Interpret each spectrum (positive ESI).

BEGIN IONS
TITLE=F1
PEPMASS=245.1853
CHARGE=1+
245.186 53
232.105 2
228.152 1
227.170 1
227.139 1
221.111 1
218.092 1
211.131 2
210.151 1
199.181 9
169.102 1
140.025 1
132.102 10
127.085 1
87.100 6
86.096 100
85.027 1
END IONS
Neutral formula C12H24N2O3 ([M+H]+); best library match Leucylleucine, SMILES C(=O)(NC(CC(C)C)C(=O)O)C(N)CC(C)C. Ambiguous: H-Leu-Ile-OH (CCC(C)C(NC(=O)C(N)CC(C)C)C(=O)O) fits too. Class: Organic acids and derivatives / Carboxylic acids and derivatives. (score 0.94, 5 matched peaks). Observed at 2.7 min.
Assigned peaks: 245.186 C12H25N2O3+ precursor; 199.181 C11H23N2O+ (loss of CH2O2); 132.102 C6H14NO2+ (loss of C6H11NO); 86.096 C5H12N+ (loss of C7H13NO3)

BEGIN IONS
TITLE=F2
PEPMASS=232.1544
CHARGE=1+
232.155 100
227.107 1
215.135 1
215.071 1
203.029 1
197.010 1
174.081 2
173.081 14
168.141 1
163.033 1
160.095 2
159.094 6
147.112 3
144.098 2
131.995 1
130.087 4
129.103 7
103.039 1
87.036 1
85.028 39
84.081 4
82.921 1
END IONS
Ion formula C11H22NO4+; adduct and structure open. (p = 1.00). Observed at 2.1 min.
Assigned peaks: 232.155 C11H22NO4+ precursor; 173.081 C8H13O4+ (loss of C3H9N); 85.028 C4H5O2+ (loss of C7H17NO2); 84.081 C5H10N+ (loss of C6H12O4)

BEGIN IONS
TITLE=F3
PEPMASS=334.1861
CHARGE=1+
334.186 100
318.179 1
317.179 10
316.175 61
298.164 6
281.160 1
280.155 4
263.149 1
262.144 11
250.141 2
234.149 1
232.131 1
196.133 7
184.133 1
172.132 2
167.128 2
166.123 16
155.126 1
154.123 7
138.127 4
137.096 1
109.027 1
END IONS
Ion formula C15H28NO7+; adduct and structure open. (p = 0.92). Observed at 2.4 min.
Assigned peaks: 334.186 C15H28NO7+ precursor; 316.175 C15H26NO6+ (loss of H2O); 298.164 C15H24NO5+ (loss of 2 H2O); 262.144 C15H20NO3+ (loss of H8O4); 196.133 C11H18NO2+ (loss of C4H10O5); 166.123 C10H16NO+ (loss of C5H12O6); 154.123 C9H16NO+ (loss of C6H12O6); 138.127 C9H16N+ (loss of C6H12O7)

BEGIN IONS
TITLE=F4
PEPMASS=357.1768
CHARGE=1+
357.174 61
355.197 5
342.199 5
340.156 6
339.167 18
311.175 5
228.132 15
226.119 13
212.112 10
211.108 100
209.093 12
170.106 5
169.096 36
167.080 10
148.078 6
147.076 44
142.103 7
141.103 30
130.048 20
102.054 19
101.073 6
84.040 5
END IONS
Likely formula C15H24N4O6 ([M+H]+, ion C15H25N4O6+). (p = 0.95). Observed at 2.3 min.
Chance of each structure for C15H24N4O6 [M+H]+: CC(C)CC1NC(=O)C(CC(=O)NC(CCC(N)=O)C(=O)O)NC1=O (in silico) 12%; none of these 88%
Assigned peaks: 357.174 C15H25N4O6+ precursor; 226.119 C10H16N3O3+ (loss of C5H9NO3); 211.108 C10H15N2O3+ (loss of C5H10N2O3); 169.096 C8H13N2O2+ (loss of C7H12N2O4); 147.076 C5H11N2O3+

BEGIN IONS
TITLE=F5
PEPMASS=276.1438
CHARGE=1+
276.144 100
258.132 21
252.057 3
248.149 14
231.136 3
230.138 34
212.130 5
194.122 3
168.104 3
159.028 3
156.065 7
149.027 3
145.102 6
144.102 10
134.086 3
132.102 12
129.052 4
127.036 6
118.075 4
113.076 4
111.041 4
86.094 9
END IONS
Ion formula C12H22NO6+; adduct and structure open. Class: Carboxylic acids and derivatives. (p = 0.99). Observed at 0.8 min.
Assigned peaks: 276.144 C12H22NO6+ precursor; 248.149 C11H22NO5+ (loss of CO); 230.138 C11H20NO4+ (loss of CH2O2); 159.028 C6H7O5+ (loss of C6H15NO); 156.065 C7H10NO3+ (loss of C5H12O3); 144.102 C7H14NO2+ (loss of C5H8O4); 132.102 C6H14NO2+ (loss of C6H8O4)

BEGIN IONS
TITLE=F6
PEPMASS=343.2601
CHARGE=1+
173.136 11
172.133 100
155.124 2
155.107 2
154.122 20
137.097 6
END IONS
Ion formula C18H35N2O4+; adduct and structure open. Class: Carboxylic acids and derivatives. (p = 1.00). Observed at 2.4 min.
Assigned peaks: 172.133 C9H18NO2+ (loss of C9H17NO2); 154.122 C9H16NO+ (loss of C9H19NO3); 137.097 C9H13O+

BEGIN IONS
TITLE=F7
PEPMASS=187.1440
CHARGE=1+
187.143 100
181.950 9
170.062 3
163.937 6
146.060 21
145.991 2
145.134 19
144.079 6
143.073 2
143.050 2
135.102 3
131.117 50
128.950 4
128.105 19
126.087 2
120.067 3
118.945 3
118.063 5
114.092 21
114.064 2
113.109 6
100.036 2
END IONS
Likely formula C9H18N2O2 ([M+H]+, ion C9H19N2O2+). (p = 0.96). Observed at 2.2 min.
Chance of each structure for C9H18N2O2 [M+H]+: N-(4-acetamidobutyl)propanamide, CCC(=O)NCCCCNC(C)=O (in silico) 16%; none of these 84%
Assigned peaks: 187.143 C9H19N2O2+ precursor; 145.134 C7H17N2O+ (loss of C2H2O); 131.117 C6H15N2O+ (loss of C3H4O); 114.092 C6H12NO+ (loss of C3H7NO)

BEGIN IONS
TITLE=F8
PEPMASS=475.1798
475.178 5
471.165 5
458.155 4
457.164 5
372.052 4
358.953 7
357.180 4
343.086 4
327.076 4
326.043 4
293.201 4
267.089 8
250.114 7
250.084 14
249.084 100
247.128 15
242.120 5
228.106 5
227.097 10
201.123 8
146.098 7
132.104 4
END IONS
Unassigned. Observed at 2.0 min.

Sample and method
Source: Homo sapiens
MS platform: maXis impact HD
This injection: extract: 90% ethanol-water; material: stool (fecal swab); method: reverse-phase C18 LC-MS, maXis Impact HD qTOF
Project: American Gut Phase 1 - Metabolomics
MassIVE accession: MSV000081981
